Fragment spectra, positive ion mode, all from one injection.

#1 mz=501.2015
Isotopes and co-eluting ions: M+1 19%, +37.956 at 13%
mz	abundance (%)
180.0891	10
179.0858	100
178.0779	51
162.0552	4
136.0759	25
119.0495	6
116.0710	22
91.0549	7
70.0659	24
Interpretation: Composition C29H29N2O6+; not identified further. Class: Carboxylic acids and derivatives. (p = 0.99). Elutes at 8.1 min. Energy setting: 55.
Assigned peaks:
70.0659 = C4H8N+
91.0549 = C7H7+
116.0710 = C5H10NO2+
119.0495 = C8H7O+
136.0759 = C8H10NO+
162.0552 = C9H8NO2+
178.0779 = C14H10+•
179.0858 = C14H11+

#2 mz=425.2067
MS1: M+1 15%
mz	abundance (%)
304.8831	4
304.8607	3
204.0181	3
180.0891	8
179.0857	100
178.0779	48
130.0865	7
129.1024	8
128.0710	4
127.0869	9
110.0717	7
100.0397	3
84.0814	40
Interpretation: Ion C24H29N2O5+, likely [M+H]+ of C24H28N2O5; structure open. Class: Fluorenes. (p = 0.92). Elutes at 8.1 min. Energy setting: 55.
Assigned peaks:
84.0814 = C5H10N+
127.0869 = C6H11N2O+
128.0710 = C6H10NO2+
129.1024 = C6H13N2O+
130.0865 = C6H12NO2+
178.0779 = C14H10+•
179.0857 = C14H11+

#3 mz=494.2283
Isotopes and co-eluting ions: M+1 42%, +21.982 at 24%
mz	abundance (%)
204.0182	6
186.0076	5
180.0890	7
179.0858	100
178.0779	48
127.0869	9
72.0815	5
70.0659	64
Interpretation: Composition C27H32N3O6+; not identified further. (p = 0.98). Elutes at 8.2 min. Energy setting: 55.
Assigned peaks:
70.0659 = C4H8N+
72.0815 = C4H10N+
127.0869 = C6H11N2O+
178.0779 = C14H10+•
179.0858 = C14H11+

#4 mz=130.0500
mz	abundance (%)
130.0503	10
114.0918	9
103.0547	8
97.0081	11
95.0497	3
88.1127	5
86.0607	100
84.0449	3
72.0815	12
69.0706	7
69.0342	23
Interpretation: Composition C5H8NO3+; not identified further. (p = 0.98). Elutes at 8.2 min. Energy setting: 55.
Chance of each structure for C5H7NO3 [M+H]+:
pyrrolidone carboxylic acid, O=C(O)N1CCCC1=O: 0.21
dimethadione, CC1(C)OC(=O)N=C1O: 0.04
not listed: 0.75
Assigned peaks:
69.0342 = C4H5O+ loss of CH3NO2
86.0607 = C4H8NO+ loss of CO2
130.0503 = precursor

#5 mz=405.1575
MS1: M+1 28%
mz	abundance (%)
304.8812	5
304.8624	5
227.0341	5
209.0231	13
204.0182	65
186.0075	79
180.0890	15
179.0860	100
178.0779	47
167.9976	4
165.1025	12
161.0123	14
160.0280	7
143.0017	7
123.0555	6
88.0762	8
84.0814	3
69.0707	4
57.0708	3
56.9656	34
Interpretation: Ion C22H26KN2O3+, likely [M+K]+ of C22H26N2O3; structure open. Class: Fluorenes. This ion alone may not settle the call. (p = 0.92). Elutes at 8.2 min. Energy setting: 55.
Assigned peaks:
88.0762 = C4H10NO+
123.0555 = C6H7N2O+
143.0017 = C6H4KN2+
161.0123 = C6H6KN2O+
165.1025 = C9H13N2O+
178.0779 = C14H10+•
179.0860 = C14H11+

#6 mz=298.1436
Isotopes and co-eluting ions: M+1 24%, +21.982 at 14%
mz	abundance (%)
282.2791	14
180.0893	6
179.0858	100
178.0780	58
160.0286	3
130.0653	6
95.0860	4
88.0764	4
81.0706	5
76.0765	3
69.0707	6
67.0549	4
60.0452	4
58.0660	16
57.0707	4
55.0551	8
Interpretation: Composition C18H20NO3+; not identified further. (p = 0.99). Elutes at 8.2 min. Energy setting: 55.
Chance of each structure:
9H-fluoren-9-ylmethyl N-(1-hydroxypropan-2-yl)carbamate, CC(CO)NC(=O)OCC1c2ccccc2-c2ccccc21 as [M+H]+: 0.13
9H-fluoren-9-ylmethyl prop-2-enyl carbonate, C=CCOC(=O)OCC1c2ccccc2-c2ccccc21 as [M+NH4]+: 0.08
not listed: 0.79
Assigned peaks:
55.0551 = C4H7+
58.0660 = C3H8N+
69.0707 = C5H9+
81.0706 = C6H9+
95.0860 = C7H11+
130.0653 = C9H8N+
178.0780 = C14H10+•
179.0858 = C14H11+

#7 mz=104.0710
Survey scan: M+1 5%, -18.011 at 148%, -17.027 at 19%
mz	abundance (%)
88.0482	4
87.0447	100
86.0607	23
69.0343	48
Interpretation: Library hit: gamma-Aminobutyric acid; C4H9NO2; [M+H]+; NCCCC(=O)O. The spectrum does not separate it from 3-aminoisobutanoic acid (CC(CN)C(=O)O). Elutes at 8.2 min. Energy setting: 55.
Assigned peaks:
69.0343 = C4H5O+ loss of H2O + NH3
86.0607 = C4H8NO+ loss of H2O
87.0447 = C4H7O2+ loss of NH3

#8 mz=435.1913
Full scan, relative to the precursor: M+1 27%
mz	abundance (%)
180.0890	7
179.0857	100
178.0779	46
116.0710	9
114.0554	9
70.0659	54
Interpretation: Composition C25H27N2O5+; not identified further. Class: Fluorenes. (p = 0.99). Elutes at 8.3 min. Energy setting: 55.
Assigned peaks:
70.0659 = C4H8N+
114.0554 = C5H8NO2+
116.0710 = C5H10NO2+
178.0779 = C14H10+•
179.0857 = C14H11+

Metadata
Organism: Bacteroides fragilis
MS platform: Thermo Q-Exactive HF
Strain: ATCC 25285
Treatment: 13C-labelled inulin tracer
Time: 24 h
Material: microbial cells
Method: Fmoc-derivatization-LC-HRMS
Data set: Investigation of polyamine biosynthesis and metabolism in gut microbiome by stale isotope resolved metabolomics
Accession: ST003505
